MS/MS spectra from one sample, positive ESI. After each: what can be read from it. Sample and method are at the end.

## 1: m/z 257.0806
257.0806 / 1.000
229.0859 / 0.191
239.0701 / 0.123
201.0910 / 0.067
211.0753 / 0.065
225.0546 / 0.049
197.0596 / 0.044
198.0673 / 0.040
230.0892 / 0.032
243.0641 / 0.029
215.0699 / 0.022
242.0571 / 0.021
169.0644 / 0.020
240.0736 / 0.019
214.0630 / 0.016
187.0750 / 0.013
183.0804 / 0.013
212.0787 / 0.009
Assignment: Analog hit: (R)Semivioxanthin | COc1cc(O)c2c(O)c3c(cc2c1)CC(C)OC3=O | [M+H]+ | delta -18.0106 | -H2O. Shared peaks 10, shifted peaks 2. Ion formula C15H13O4+. Likely change: water lost: an anhydro form, or an in-source dehydration ion of the same compound. The scaffold is a hypothesis. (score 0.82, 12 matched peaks). Retention 192 s.
Peaks:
  183.0804 C13H11O+ loss of C2H2O3
  187.0750 C12H11O2+ loss of C3H2O2
  197.0596 C13H9O2+ loss of C2H4O2
  198.0673 C13H10O2+•
  201.0910 C13H13O2+ loss of C2O2
  211.0753 C14H11O2+ loss of CH2O2
  225.0546 C14H9O3+ loss of CH4O
  229.0859 C14H13O3+ loss of CO
  239.0701 C15H11O3+ loss of H2O
  242.0571 C14H10O4+•
  257.0806 precursor

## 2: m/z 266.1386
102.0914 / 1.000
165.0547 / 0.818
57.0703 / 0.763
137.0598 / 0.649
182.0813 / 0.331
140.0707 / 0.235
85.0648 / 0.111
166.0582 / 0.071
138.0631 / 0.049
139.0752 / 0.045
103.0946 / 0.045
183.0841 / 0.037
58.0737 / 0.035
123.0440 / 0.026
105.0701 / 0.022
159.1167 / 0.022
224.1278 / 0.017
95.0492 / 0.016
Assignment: Ion formula C14H20NO4+; adduct and structure open. (p = 0.99). Retention 197 s.
Peaks:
  57.0703 C4H9+
  85.0648 C5H9O+
  102.0914 C5H12NO+
  137.0598 C8H9O2+
  139.0752 C8H11O2+
  140.0707 C7H10NO2+
  165.0547 C9H9O3+
  182.0813 C9H12NO3+ loss of C5H8O

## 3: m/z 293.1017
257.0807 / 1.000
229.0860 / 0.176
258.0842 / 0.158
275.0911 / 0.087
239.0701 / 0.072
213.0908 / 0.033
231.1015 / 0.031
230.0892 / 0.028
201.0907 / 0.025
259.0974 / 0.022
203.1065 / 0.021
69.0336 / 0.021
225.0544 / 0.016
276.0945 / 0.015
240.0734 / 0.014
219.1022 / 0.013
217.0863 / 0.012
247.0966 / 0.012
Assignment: [M+H]+ of Altenuene (C15H16O6); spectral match. OC1C=C2c3cc(OC)cc(O)c3C(=O)OC2(C)CC1O. Compound class: Organoheterocyclic compounds > Benzopyrans. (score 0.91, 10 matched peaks). Retention 192 s.
Peaks:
  201.0907 C13H13O2+ loss of C2H4O4
  203.1065 C13H15O2+ loss of C2H2O4
  213.0908 C14H13O2+ loss of CH4O4
  219.1022 C13H15O3+ loss of C2H2O3
  229.0860 C14H13O3+ loss of CH2O2 + H2O
  231.1015 C14H15O3+ loss of CH2O3
  239.0701 C15H11O3+ loss of 3 H2O
  247.0966 C14H15O4+ loss of CH2O2
  257.0807 C15H13O4+ loss of 2 H2O
  275.0911 C15H15O5+ loss of H2O

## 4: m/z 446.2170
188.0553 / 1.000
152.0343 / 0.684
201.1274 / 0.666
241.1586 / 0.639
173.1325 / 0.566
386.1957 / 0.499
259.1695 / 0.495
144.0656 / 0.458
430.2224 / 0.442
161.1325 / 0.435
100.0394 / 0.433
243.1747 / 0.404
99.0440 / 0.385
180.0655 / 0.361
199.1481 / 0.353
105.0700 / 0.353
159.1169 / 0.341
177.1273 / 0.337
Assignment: Ion formula C24H32NO7+; adduct and structure open. (p = 0.97). Retention 197 s.
Peaks:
  99.0440 C5H7O2+
  100.0394 C4H6NO2+
  105.0700 C8H9+
  144.0656 C6H10NO3+
  152.0343 C7H6NO3+
  177.1273 C12H17O+
  180.0655 C9H10NO3+
  188.0553 C7H10NO5+
  199.1481 C15H19+
  201.1274 C14H17O+
  241.1586 C17H21O+
  243.1747 C17H23O+
  259.1695 C17H23O2+
  386.1957 C22H28NO5+ loss of C2H4O2

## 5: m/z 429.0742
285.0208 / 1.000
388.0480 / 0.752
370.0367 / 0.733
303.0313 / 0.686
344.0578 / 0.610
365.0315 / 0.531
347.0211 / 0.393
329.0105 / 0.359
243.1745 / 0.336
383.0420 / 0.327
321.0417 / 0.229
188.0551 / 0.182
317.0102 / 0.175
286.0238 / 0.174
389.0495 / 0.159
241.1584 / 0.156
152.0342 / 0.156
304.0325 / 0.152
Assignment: Unknown. Retention 195 s.

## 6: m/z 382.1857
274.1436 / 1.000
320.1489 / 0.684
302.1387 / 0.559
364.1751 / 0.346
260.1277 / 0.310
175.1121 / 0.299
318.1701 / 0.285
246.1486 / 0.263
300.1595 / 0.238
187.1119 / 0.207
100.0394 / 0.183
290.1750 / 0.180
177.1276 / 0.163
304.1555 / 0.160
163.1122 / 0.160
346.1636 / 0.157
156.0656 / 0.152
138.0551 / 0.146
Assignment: Ion C19H28NO7+, likely [M+H]+ of C19H27NO7; structure open. (p = 0.97). Retention 195 s.
Peaks:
  100.0394 C4H6NO2+
  138.0551 C7H8NO2+
  156.0656 C7H10NO3+
  163.1122 C11H15O+
  175.1121 C12H15O+
  177.1276 C12H17O+
  187.1119 C13H15O+
  246.1486 C15H20NO2+
  260.1277 C15H18NO3+
  274.1436 C16H20NO3+
  290.1750 C17H24NO3+ loss of C2H4O4
  300.1595 C18H22NO3+ loss of CH6O4
  302.1387 C17H20NO4+ loss of C2H8O3
  304.1555 C17H22NO4+ loss of C2H6O3
  318.1701 C18H24NO4+ loss of CH2O2 + H2O
  320.1489 C17H22NO5+ loss of C2H6O2
  364.1751 C19H26NO6+ loss of H2O

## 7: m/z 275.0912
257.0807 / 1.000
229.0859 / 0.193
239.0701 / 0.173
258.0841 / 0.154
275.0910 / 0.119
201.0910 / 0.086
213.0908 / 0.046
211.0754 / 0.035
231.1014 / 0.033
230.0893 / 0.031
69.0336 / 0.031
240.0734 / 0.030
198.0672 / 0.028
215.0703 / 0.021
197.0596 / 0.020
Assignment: Ion C15H15O5+, likely [M+H]+ of C15H14O5; structure open. Likely class: Benzopyrans. (p = 0.97). Retention 192 s.
Peaks:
  201.0910 C13H13O2+ loss of C2H2O3
  213.0908 C14H13O2+ loss of CH2O3
  229.0859 C14H13O3+ loss of CH2O2
  239.0701 C15H11O3+ loss of 2 H2O
  257.0807 C15H13O4+ loss of H2O
  275.0910 precursor
Possible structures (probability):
  0.06 Altenuene, COc1cc(O)c2c(c1)C1=CC(O)C(O)CC1(C)OC2=O as [M+H-H2O]+
  0.05 (R)Semivioxanthin, COc1cc(O)c2c(O)c3c(cc2c1)CC(C)OC3=O as [M+H]+
  0.03 COc1cc(O)c2c(c1)C1=CC(=O)CCC1(C)OC2=O as [M+H]+ (in silico)
  0.86 other

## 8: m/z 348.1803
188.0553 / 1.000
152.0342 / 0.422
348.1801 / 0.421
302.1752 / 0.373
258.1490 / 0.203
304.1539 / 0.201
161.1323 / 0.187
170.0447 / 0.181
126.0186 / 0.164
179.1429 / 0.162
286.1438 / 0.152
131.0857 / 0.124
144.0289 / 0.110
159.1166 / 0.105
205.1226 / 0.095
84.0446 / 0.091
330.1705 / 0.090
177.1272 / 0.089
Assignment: Ion C19H26NO5+, likely [M+H]+ of C19H25NO5; structure open. (p = 0.94). Retention 194 s.
Peaks:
  84.0446 C4H6NO+
  126.0186 C5H4NO3+
  131.0857 C10H11+
  144.0289 C5H6NO4+
  152.0342 C7H6NO3+
  170.0447 C7H8NO4+
  177.1272 C12H17O+
  179.1429 C12H19O+
  188.0553 C7H10NO5+
  205.1226 C13H17O2+
  258.1490 C16H20NO2+ loss of C3H6O3
  286.1438 C17H20NO3+ loss of C2H6O2
  302.1752 C18H24NO3+ loss of CH2O2
  304.1539 C17H22NO4+ loss of C2H4O
  330.1705 C19H24NO4+ loss of H2O
  348.1801 precursor

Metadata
The study covers: Alternaria sp. CIGOM4, Penicillium echinulatum CONTIG4, Biatriospora sp. CIGOM2, Penicillium sp. CIGOM10
Instrument: Q Exactive Plus
Extract: methanol-chloroform 1:1, defatted with hexane
Material: fungal solid rice culture extract
Study: SELECTED DEEP SEA SEDIMENT FUNGI CIGOM 20211012
MassIVE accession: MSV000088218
